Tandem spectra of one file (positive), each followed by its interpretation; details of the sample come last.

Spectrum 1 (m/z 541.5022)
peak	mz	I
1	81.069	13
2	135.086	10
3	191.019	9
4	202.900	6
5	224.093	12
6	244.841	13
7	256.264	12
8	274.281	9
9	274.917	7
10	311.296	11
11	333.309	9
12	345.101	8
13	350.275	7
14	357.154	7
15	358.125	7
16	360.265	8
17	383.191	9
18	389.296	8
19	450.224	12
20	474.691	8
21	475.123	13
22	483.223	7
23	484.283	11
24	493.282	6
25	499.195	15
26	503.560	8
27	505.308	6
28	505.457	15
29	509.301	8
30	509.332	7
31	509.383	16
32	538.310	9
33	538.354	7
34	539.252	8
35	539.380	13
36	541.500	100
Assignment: Unknown. It comes off at 5.1 min.

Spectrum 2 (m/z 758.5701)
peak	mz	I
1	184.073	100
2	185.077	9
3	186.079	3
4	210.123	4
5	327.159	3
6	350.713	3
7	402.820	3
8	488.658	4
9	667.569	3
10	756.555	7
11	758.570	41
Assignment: Level 3: PC 34:2 | C42H80NO8P | [M+H]+. It comes off at 6.0 min.
Peak formulas, by exact mass: 758.570 C42H81NO8P+ precursor; 184.073 C5H15NO4P+

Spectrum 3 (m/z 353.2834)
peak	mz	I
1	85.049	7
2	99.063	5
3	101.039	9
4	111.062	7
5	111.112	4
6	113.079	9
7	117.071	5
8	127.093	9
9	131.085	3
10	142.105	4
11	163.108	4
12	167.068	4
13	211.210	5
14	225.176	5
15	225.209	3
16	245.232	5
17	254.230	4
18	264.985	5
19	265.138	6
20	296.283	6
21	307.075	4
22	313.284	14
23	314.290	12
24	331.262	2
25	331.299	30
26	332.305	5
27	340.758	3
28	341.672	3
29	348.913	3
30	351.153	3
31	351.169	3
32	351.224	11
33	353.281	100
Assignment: No annotation. It comes off at 5.8 min.

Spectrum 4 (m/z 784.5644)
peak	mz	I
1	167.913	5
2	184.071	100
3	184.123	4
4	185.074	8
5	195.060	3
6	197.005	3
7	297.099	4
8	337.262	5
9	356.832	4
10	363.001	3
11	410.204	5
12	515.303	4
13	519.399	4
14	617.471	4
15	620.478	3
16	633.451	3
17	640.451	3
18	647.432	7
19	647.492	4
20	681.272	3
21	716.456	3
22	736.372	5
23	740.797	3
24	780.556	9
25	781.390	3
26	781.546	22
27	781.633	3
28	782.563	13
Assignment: No annotation. It comes off at 5.6 min.

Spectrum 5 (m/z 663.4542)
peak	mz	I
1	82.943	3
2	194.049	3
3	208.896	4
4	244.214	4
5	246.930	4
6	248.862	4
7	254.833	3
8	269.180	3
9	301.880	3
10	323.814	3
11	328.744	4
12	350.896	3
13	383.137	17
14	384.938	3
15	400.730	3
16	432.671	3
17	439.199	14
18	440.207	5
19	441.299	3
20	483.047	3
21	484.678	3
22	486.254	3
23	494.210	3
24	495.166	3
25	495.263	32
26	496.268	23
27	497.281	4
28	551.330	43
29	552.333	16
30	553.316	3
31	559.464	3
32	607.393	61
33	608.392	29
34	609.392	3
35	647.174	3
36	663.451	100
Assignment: [M+H]+ of C42H63O4P. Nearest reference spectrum Tris(2,4-di-tert-butylphenyl)phosphate, CC(C)(C)c1ccc(OP(=O)(Oc2ccc(C(C)(C)C)cc2C(C)(C)C)Oc2ccc(C(C)(C)C)cc2C(C)(C)C)c(C(C)(C)C)c1; the fit is partial, so an isomer is as likely. It comes off at 6.3 min.
Peak formulas, by exact mass: 663.451 C42H64O4P+ precursor; 607.393 C38H56O4P+ loss of C4H8; 551.330 C34H48O4P+ loss of C8H16; 495.263 C30H40O4P+ loss of C12H24; 383.137 C22H24O4P+

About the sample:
Organism or sample type: Homo sapiens
Mass spectrometer: maXis
Preparation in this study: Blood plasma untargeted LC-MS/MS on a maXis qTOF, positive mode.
Clinical group: before antibiotics
Material: blood plasma
Method: LC-MS/MS positive mode maXis
Treatment: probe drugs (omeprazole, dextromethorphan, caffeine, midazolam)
Time: 480 min after dosing
Title: INN - Drug Metabolism Blood
Accession: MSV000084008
